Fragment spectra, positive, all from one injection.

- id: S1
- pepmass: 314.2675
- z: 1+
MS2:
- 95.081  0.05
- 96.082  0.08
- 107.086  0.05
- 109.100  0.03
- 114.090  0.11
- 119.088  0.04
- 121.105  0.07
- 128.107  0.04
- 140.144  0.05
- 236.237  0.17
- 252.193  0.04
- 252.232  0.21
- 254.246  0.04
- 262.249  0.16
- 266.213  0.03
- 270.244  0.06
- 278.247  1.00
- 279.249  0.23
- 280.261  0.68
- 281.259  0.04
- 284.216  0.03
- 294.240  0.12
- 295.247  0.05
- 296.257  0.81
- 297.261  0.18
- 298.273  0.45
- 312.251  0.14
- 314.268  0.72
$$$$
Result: Ion C18H36NO3+, likely [M+H]+ of C18H35NO3; structure open. Retention time: 3.3 min.
Peak assignments: 96.082: C6H10N+; 107.086: C8H11+; 114.090: C6H12NO+; 140.144: C9H18N+; 236.237: C16H30N+; 252.232: C16H30NO+; 270.244: C16H32NO2+; 278.247: C18H32NO+; 296.257: C18H34NO2+; 314.268: C18H36NO3+ (precursor)
Chance of each structure for C18H35NO3 [M+H]+: Prosopinine, CCC(=O)CCCCCCCCCC1CCC(O)C(CO)N1 (0.09); CC1NC(CCCCCCCCCCCC(=O)O)CCC1O (0.05); none of these (0.86)

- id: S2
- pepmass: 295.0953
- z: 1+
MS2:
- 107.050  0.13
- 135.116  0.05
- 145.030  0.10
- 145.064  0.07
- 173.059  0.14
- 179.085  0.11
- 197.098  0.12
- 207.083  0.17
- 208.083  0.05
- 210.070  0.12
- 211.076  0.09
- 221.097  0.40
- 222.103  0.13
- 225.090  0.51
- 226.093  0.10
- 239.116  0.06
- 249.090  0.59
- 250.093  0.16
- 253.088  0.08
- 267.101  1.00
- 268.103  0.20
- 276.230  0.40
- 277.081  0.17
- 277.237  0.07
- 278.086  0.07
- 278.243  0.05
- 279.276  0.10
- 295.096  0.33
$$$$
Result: Ion formula C18H15O4+; adduct and structure open. Retention time: 3.6 min.
Peak assignments: 107.050: C7H7O+; 145.064: C10H9O+; 173.059: C11H9O2+; 179.085: C14H11+; 197.098: C14H13O+; 211.076: C14H11O2+; 221.097: C16H13O+; 225.090: C15H13O2+; 249.090: C17H13O2+; 253.088: C16H13O3+; 267.101: C17H15O3+; 295.096: C18H15O4+ (precursor)

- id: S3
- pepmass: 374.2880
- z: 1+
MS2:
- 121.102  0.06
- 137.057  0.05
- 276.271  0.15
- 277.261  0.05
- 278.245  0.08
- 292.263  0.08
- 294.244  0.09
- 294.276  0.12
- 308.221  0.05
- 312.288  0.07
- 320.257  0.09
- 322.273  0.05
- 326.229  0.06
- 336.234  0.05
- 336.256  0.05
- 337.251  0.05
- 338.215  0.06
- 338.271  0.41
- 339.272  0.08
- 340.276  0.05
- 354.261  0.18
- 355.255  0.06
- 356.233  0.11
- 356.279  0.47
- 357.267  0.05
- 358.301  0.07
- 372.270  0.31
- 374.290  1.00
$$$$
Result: Best ion formula, uncertain: C20H40NO5+. Retention time: 3.2 min.
Peak assignments: 121.102: C9H13+; 276.271: C19H34N+; 278.245: C18H32NO+; 292.263: C19H34NO+; 294.244: C18H32NO2+; 294.276: C19H36NO+; 308.221: C18H30NO3+; 312.288: C19H38NO2+; 320.257: C20H34NO2+; 326.229: C18H32NO4+; 338.271: C20H36NO3+; 356.279: C20H38NO4+; 357.267: C20H37O5+; 374.290: C20H40NO5+ (precursor)

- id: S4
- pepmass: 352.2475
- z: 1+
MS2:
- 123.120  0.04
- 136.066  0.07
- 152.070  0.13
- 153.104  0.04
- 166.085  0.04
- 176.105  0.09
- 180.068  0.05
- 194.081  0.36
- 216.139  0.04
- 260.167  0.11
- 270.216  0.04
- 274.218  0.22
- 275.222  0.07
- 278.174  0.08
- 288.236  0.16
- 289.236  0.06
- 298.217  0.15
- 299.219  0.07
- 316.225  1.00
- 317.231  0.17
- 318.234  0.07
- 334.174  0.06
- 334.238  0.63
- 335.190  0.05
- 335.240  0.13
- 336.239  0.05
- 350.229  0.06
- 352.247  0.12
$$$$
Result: Ion formula C20H34NO4+; adduct and structure open. Retention time: 3.3 min.
Peak assignments: 152.070: C8H10NO2+; 176.105: C11H14NO+; 194.081: C10H12NO3+; 274.218: C18H28NO+; 278.174: C16H24NO3+; 298.217: C20H28NO+; 316.225: C20H30NO2+; 334.238: C20H32NO3+; 352.247: C20H34NO4+ (precursor)

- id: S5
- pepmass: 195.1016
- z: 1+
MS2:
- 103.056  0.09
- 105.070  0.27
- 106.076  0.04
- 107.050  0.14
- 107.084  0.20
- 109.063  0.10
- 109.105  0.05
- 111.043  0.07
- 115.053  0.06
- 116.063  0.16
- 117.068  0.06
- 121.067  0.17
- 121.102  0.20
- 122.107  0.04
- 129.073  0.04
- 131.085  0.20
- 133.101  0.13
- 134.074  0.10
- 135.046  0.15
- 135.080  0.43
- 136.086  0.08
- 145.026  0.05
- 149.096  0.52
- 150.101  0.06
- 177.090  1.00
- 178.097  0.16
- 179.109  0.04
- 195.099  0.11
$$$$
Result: Ion C11H15O3+, likely [M+H]+ of C11H14O3; structure open. Retention time: 3.3 min.
Peak assignments: 105.070: C8H9+; 107.050: C7H7O+; 107.084: C8H11+; 109.063: C7H9O+; 111.043: C6H7O2+; 115.053: C9H7+; 121.102: C9H13+; 131.085: C10H11+; 133.101: C10H13+; 135.080: C9H11O+; 149.096: C10H13O+; 177.090: C11H13O2+; 195.099: C11H15O3+ (precursor)
Chance of each structure for C11H14O3 [M+H]+: Dehydrololiolide, (R)-, CC1(C)CC(=O)CC2(C)OC(=O)C=C12 (0.25); none of these (0.75)

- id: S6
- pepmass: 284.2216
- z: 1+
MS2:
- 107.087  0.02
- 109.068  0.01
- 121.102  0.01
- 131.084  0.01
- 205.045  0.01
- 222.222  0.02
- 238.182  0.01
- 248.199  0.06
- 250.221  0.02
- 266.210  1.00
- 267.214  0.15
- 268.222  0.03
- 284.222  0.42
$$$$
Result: Ion formula C16H30NO3+; adduct and structure open. Retention time: 3.1 min.
Peak assignments: 248.199: C16H26NO+; 266.210: C16H28NO2+; 284.222: C16H30NO3+ (precursor)

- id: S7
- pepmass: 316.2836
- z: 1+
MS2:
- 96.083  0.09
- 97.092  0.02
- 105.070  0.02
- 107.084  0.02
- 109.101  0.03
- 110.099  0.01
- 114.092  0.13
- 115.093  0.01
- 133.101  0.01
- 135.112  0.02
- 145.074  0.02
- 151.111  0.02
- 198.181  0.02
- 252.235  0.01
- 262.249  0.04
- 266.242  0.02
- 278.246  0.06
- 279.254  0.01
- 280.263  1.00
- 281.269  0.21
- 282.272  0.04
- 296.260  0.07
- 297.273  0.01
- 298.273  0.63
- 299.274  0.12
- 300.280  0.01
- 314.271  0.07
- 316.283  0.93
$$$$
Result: Ion C18H38NO3+, likely [M+H]+ of C18H37NO3; structure open. Retention time: 3.6 min.
Peak assignments: 114.092: C6H12NO+; 280.263: C18H34NO+; 298.273: C18H36NO2+; 316.283: C18H38NO3+ (precursor)

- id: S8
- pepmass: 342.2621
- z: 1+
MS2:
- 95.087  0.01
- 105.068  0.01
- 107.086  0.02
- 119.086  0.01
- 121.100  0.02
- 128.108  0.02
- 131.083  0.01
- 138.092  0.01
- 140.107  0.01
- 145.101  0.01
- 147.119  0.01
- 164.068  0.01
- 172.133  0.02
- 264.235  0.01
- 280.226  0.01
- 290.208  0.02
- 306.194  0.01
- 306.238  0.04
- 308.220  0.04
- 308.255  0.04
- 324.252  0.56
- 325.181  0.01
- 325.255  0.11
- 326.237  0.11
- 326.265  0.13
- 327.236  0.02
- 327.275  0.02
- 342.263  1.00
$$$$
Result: Ion formula C19H36NO4+; adduct and structure open. Retention time: 3.3 min.
Peak assignments: 308.220: C18H30NO3+; 324.252: C19H34NO3+; 342.263: C19H36NO4+ (precursor)

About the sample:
Source given for the study: animalia
Acquired on: maXis
Preparation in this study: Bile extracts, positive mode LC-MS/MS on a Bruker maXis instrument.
Material: feces
Method: positive mode LC-MS/MS, maXis
Title: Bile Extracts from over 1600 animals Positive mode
